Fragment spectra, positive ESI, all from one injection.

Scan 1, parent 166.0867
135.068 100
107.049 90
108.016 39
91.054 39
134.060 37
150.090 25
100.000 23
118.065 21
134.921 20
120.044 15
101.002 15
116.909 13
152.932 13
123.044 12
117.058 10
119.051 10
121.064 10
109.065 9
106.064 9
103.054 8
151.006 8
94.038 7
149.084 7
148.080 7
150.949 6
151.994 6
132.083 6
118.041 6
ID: Ion formula C9H12NO2+; adduct and structure open. Estimated probability 0.99. Elutes at 0.4 min.
Peaks:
  91.054 C7H7+ (loss of C2H5NO2)
  103.054 C8H7+ (loss of CH5NO2)
  106.064 C7H8N+ (loss of C2H4O2)
  107.049 C7H7O+ (loss of C2H5NO)
  109.065 C7H9O+ (loss of C2H3NO)
  118.065 C8H8N+ (loss of CH4O2)
  120.044 C7H6NO+ (loss of C2H6O)
  121.064 C8H9O+ (loss of CH3NO)
  123.044 C7H7O2+ (loss of C2H5N)
  134.060 C8H8NO+ (loss of CH4O)

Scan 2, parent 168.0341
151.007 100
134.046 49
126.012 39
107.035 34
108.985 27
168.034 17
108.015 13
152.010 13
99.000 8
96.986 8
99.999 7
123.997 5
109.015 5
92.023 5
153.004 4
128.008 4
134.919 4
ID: Tentative: 6-Thioguanine (C5H5N5S, [M+H]+), Nc1nc(S)c2[nH]cnc2n1, or a close isomer. (Organoheterocyclic compounds > Imidazopyrimidines). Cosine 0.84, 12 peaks. Elutes at 0.4 min.
Peaks:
  92.023 C4H2N3+ (loss of CH4N2S)
  96.986 C3HN2S+ (loss of C2H5N3)
  99.000 C3H3N2S+ (loss of C2H3N3)
  107.035 C4H3N4+ (loss of CH3NS)
  108.985 C4HN2S+ (loss of CH5N3)
  123.997 C4H2N3S+ (loss of CH4N2)
  126.012 C4H4N3S+ (loss of CH2N2)
  134.046 C5H4N5+ (loss of H2S)
  151.007 C5H3N4S+ (loss of NH3)
  168.034 precursor

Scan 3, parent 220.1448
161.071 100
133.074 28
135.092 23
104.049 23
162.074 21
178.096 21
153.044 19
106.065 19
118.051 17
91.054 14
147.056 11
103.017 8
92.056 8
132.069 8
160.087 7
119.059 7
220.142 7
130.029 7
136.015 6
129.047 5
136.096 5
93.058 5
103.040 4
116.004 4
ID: Ion C12H18N3O+, likely [M+H]+ of C12H17N3O; structure open. Class: Benzene and substituted derivatives. Estimated probability 0.94. Elutes at 3.5 min.
Peaks:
  91.054 C7H7+
  104.049 C7H6N+
  106.065 C7H8N+
  135.092 C8H11N2+ (loss of C4H7NO)
  147.056 C8H7N2O+ (loss of C4H11N)
  160.087 C9H10N3+ (loss of C3H8O)
  161.071 C9H9N2O+ (loss of C3H9N)
  178.096 C9H12N3O+ (loss of C3H6)
  220.142 precursor
Ranked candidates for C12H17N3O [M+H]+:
  4-[(methylhydrazinylidene)methyl]-N-propan-2-ylbenzamide, CNN=Cc1ccc(C(=O)NC(C)C)cc1 0.49
  something else 0.51

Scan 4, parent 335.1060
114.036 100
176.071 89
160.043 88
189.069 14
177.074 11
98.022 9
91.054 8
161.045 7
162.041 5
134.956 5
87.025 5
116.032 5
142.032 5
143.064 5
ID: Penicillin G, C16H18N2O4S, [M+H]+, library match (level 2). SMILES c1(CC(O)=NC2C(=O)N3C2SC(C)(C)C3C(=O)O)ccccc1. Class: Organic acids and derivatives / Carboxylic acids and derivatives. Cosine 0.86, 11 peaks. Elutes at 4.3 min.
Peaks:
  91.054 C7H7+ benzyl/tropylium
  98.022 C4H4NO2+
  114.036 C5H8NS+
  142.032 C6H8NOS+
  143.064 C6H11N2S+
  160.043 C6H10NO2S+
  176.071 C10H10NO2+

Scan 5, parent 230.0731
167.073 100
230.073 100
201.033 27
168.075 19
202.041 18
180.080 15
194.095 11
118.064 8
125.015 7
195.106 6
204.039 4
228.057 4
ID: Ion formula C14H13ClN+; adduct and structure open. Estimated probability 1.00. Elutes at 3.3 min.
Peaks:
  118.064 C8H8N+
  125.015 C7H6Cl+
  180.080 C13H10N+ (loss of CH3Cl)
  194.095 C14H12N+ (loss of HCl)
  202.041 C12H9ClN+ (loss of C2H4)
  230.073 precursor

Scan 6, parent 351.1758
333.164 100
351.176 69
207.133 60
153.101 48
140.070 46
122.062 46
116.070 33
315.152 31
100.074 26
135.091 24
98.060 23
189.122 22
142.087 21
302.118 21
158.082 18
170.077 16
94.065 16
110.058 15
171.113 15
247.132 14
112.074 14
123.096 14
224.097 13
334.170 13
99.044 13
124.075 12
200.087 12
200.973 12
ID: Ion C14H27N2O8+, likely [M+H]+ of C14H26N2O8; structure open. Estimated probability 0.93. Elutes at 0.3 min.
Peaks:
  94.065 C6H8N+
  98.060 C5H8NO+
  99.044 C5H7O2+
  100.074 C5H10NO+
  116.070 C5H10NO2+
  124.075 C7H10NO+
  135.091 C8H11N2+
  140.070 C7H10NO2+
  142.087 C7H12NO2+
  158.082 C7H12NO3+
  171.113 C8H15N2O2+
  189.122 C8H17N2O3+
  207.133 C8H19N2O4+
  333.164 C14H25N2O7+ (loss of H2O)
  351.176 precursor
Ranked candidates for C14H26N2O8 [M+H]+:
  CNC1C(O)C(NC)C2OC3(O)C(OC(C)C(O)C3O)OC2C1O 0.27
  CNC1C(O)C(NC)C(O)C(OC2OC(C)C(C(=O)O)C2O)C1O 0.16
  CNC1C(O)C(NC)C2OC3(O)C(OC(C)CC3(O)O)OC2C1O 0.09
  CNC1C(O)C(NC)C(O)C(OC2OC(C)CC2(O)C(=O)O)C1O 0.07
  something else 0.41

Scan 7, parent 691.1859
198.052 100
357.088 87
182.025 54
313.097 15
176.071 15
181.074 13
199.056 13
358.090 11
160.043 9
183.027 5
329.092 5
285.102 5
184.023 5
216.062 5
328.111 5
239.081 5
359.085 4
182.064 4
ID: Ion formula C32H36N4NaO8S2+; adduct and structure open. Class: Peptidomimetics. Estimated probability 0.99. Elutes at 4.3 min.
Peaks:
  160.043 C6H10NO2S+
  176.071 C10H10NO2+
  182.064 C9H12NOS+

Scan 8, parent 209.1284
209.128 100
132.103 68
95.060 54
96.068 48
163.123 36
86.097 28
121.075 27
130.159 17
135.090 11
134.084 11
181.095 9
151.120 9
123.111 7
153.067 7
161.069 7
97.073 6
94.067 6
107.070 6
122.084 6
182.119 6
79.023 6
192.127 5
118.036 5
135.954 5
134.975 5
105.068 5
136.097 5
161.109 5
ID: Ion formula C11H17N2O2+; adduct and structure open. Estimated probability 1.00. Elutes at 0.5 min.
Peaks:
  86.097 C5H12N+
  95.060 C5H7N2+
  132.103 C6H14NO2+ (loss of C5H3N)
  153.067 C7H9N2O2+ (loss of C4H8)
  163.123 C10H15N2+ (loss of CH2O2)
  182.119 C10H16NO2+ (loss of HCN)
  209.128 precursor

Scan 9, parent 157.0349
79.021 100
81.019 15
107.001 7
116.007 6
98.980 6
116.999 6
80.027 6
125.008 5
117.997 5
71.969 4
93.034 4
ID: Ion formula C4H13O2S2+; adduct and structure open. Estimated probability 0.99. Elutes at 3.0 min.
Peaks:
  79.021 C2H7OS+ (loss of C2H6OS)
  125.008 C3H9OS2+ (loss of CH4O)

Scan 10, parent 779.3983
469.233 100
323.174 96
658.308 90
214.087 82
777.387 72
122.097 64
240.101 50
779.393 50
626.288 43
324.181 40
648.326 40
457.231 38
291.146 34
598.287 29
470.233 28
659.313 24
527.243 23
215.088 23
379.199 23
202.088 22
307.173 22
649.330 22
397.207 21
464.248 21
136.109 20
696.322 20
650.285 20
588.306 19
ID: Formula C45H54N4O8, ion [M+H]+. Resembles Vinorelbine (CCC1=CC2CN(C1)Cc1c([nH]c3ccccc13)C(C(=O)OC)(c1cc3c(cc1OC)N(C)C1C(O)(C(=O)OC)C(OC(C)=O)C4(CC)C=CCN5CCC31C54)C2) but not peak for peak; possibly an isomer. (Vinca alkaloids). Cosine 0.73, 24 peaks. Elutes at 4.6 min.
Peaks:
  122.097 C8H12N+
  214.087 C13H12NO2+
  240.101 C15H14NO2+
  324.181 C17H26NO5+
  470.233 C30H32NO4+
  626.288 C36H40N3O7+
  649.330 C40H45N2O6+
  658.308 C37H44N3O8+

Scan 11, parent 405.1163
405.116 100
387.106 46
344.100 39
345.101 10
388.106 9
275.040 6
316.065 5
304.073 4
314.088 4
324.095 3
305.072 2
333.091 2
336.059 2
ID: Tentative: Tosufloxacin (C19H15F3N4O3, [M+H]+), NC1CCN(c2nc3c(cc2F)c(=O)c(C(=O)O)cn3-c2ccc(F)cc2F)C1, or a close isomer. Compound class: Diazanaphthalenes. Elutes at 4.2 min.
Peaks:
  344.100 C18H13F3N3O+ (loss of CH3NO2)
  387.106 C19H14F3N4O2+ (loss of H2O)
  405.116 precursor

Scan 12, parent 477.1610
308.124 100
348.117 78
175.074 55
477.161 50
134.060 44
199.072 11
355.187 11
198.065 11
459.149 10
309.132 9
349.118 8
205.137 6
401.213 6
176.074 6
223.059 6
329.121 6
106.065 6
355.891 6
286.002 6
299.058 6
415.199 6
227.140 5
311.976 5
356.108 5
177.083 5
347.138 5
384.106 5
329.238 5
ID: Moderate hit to Methotrexate, CN(Cc1cnc2nc(N)nc(N)c2n1)c1ccc(C(=O)NC(CCC(=O)O)C(=O)O)cc1; C20H22N8O5 as [M+Na]+. The formula is firmer than the structure. Belongs to Carboxylic acids and derivatives. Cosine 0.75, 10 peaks. Elutes at 2.8 min.
Peaks:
  134.060 C8H8NO+
  348.117 C15H15N7NaO2+
  459.149 C20H20N8NaO4+ (loss of H2O)
  477.161 precursor

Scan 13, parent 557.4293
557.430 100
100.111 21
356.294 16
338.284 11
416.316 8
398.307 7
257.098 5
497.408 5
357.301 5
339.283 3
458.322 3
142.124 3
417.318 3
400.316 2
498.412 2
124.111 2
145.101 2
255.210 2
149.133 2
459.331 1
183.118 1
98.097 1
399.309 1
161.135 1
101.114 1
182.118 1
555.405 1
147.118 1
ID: Formula C34H57N2O4, ion [M]+. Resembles Vecuronium (CC(=O)OC1CC2CCC3C(CCC4(C)C3CC([N+]3(C)CCCCC3)C4OC(C)=O)C2(C)CC1N1CCCCC1) but not peak for peak; possibly an isomer. Class: Steroids and steroid derivatives. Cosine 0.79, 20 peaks. Elutes at 3.7 min.
Peaks:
  98.097 C6H12N+
  100.111 C6H14N+
  124.111 C8H14N+
  142.124 C8H16NO+
  145.101 C11H13+
  149.133 C11H17+
  182.118 C10H16NO2+
  255.210 C19H27+
  338.284 C24H36N+
  356.294 C24H38NO+
  398.307 C26H40NO2+
  416.316 C26H42NO3+
  458.322 C28H44NO4+ (loss of C6H13N)
  497.408 C32H53N2O2+ (loss of C2H4O2)
  557.430 precursor

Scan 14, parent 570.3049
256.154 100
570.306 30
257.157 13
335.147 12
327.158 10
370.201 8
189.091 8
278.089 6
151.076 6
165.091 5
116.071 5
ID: Ion formula C32H44NO8+; adduct and structure open. Class: Isoquinolines and derivatives. Estimated probability 0.93. Elutes at 4.4 min.
Peaks:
  116.071 C5H10NO2+
  151.076 C9H11O2+
  165.091 C10H13O2+
  189.091 C12H13O2+
  256.154 C13H22NO4+
  327.158 C20H23O4+
  335.147 C18H23O6+
  370.201 C22H28NO4+
  570.306 precursor
Ranked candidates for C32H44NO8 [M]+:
  C=CC(=O)OCCCCCOC(=O)CC[N+]1(C)CCc2cc(OC)c(OC)cc2C1Cc1ccc(OC)c(OC)c1 0.30
  C=CC(=O)OCCCCCOC(=O)CC[N+]1(C)Cc2cc(OC)c(OC)cc2C(Cc2ccc(OC)c(OC)c2)C1 0.03
  something else 0.67

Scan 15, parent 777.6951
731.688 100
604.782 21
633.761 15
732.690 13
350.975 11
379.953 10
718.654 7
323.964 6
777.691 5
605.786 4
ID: Ion formula C47H94NaO6+; adduct and structure open. Class: Carboxylic acids and derivatives. Estimated probability 0.92. Elutes at 4.8 min.
Peaks:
  731.688 C46H92NaO4+ (loss of CH2O2)
  777.691 precursor

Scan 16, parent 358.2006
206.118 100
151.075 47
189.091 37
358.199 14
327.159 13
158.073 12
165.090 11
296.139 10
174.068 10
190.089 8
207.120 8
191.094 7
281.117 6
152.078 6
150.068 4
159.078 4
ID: Laudanosine, C21H27NO4, [M+H]+, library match (level 2). SMILES c1cc(OC)c(OC)cc1CC1c2cc(OC)c(OC)cc2CCN1C. Compound class: Organoheterocyclic compounds / Isoquinolines and derivatives. Elutes at 3.5 min.
Peaks:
  151.075 C9H11O2+
  165.090 C10H13O2+
  189.091 C12H13O2+
  206.118 C12H16NO2+
  281.117 C18H17O3+ (loss of C3H11NO)
  327.159 C20H23O4+ (loss of CH5N)
  358.199 precursor

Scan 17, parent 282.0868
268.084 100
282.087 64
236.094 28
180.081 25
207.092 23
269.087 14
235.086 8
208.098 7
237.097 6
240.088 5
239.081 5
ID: [M+H]+ of C15H11N3O3. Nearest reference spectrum Nitrazepam, O=C1CN=C(c2ccccc2)c2cc([N+](=O)[O-])ccc2N1; the fit is partial, so an isomer is as likely. Class: Organoheterocyclic compounds / Benzodiazepines. Elutes at 4.5 min.
Peaks:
  180.081 C13H10N+
  207.092 C14H11N2+ (loss of CHNO3)
  239.081 C14H11N2O2+ (loss of HNCO)
  282.087 precursor

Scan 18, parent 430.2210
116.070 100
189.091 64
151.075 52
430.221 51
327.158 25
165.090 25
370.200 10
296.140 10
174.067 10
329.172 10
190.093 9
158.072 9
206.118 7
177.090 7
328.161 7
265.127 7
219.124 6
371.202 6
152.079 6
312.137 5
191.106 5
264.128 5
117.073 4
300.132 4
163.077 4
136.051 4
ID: Ion formula C24H32NO6+; adduct and structure open. Class: Isoquinolines and derivatives. Estimated probability 1.00. Elutes at 3.4 min.
Peaks:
  116.070 C5H10NO2+
  151.075 C9H11O2+
  165.090 C10H13O2+
  177.090 C11H13O2+
  189.091 C12H13O2+
  191.106 C12H15O2+
  206.118 C12H16NO2+
  219.124 C10H19O5+
  312.137 C22H18NO+
  327.158 C20H23O4+
  329.172 C20H25O4+
  370.200 C22H28NO4+ (loss of C2H4O2)
  430.221 precursor
Ranked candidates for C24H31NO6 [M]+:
  COc1ccc(CC2c3cc(OC)c(OC)cc3CC[N+]2(C)CCC(=O)[O-])cc1OC 0.51
  something else 0.49

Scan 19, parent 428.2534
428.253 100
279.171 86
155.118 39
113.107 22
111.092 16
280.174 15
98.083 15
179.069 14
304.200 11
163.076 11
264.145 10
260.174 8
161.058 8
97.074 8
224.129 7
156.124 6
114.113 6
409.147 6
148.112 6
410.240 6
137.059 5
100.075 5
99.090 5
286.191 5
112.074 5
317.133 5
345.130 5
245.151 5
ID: [M+H]+ of C24H33N3O4. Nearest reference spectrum Ranolazine, C(=O)(CN1CCN(CC(O)COc2ccccc2OC)CC1)Nc1c(C)cccc1C; the fit is partial, so an isomer is as likely. Class: Phenol ethers. Elutes at 4.1 min.
Peaks:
  99.090 C5H11N2+
  100.075 C5H10NO+
  111.092 C6H11N2+
  113.107 C6H13N2+
  137.059 C8H9O2+
  155.118 C8H15N2O+
  163.076 C10H11O2+
  179.069 C10H11O3+
  224.129 C12H18NO3+
  245.151 C11H21N2O4+
  260.174 C15H22N3O+
  279.171 C15H23N2O3+
  286.191 C17H24N3O+
  304.200 C17H26N3O2+
  410.240 C24H32N3O3+ (loss of H2O)
  428.253 precursor

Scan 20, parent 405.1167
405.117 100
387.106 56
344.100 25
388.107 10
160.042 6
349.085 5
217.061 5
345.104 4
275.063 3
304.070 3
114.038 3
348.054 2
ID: C19H15F3N4O3, [M+H]+: Tosufloxacin or an isomer (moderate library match). NC1CCN(c2nc3c(cc2F)c(=O)c(C(=O)O)cn3-c2ccc(F)cc2F)C1. (Organoheterocyclic compounds > Diazanaphthalenes). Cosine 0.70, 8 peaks. Elutes at 3.7 min.
Peaks:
  344.100 C18H13F3N3O+ (loss of CH3NO2)
  387.106 C19H14F3N4O2+ (loss of H2O)
  405.117 precursor

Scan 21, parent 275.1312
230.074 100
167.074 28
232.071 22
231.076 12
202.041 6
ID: Best structure, with high confidence: chlorpheniramine, CN(C)CCC(c1ccc(Cl)cc1)c1ccccn1 (C16H19ClN2, [M+H]+). Class: Pyridines and derivatives. Estimated probability 1.00. Elutes at 3.3 min.
Peaks:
  202.041 C12H9ClN+ (loss of C4H11N)
  230.074 C14H13ClN+ (loss of C2H7N)
Ranked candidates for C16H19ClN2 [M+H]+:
  chlorpheniramine, CN(C)CCC(c1ccc(Cl)cc1)c1ccccn1 1.00
  something else 0.00

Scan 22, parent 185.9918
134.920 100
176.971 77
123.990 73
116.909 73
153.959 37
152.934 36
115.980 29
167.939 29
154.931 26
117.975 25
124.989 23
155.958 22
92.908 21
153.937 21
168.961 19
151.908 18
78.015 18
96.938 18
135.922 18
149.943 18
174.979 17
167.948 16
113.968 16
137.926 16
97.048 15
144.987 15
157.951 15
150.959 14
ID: Unknown. Elutes at 1.5 min.

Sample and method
Mass spectrometer: maXis
Method: maXis, positive mode
Dose: 5uM
Material: 137 standards mixture
Run type: standard
Dataset: 137 Standards maXis No Background Positive
Tags: 137 Standards, Calibration Curve
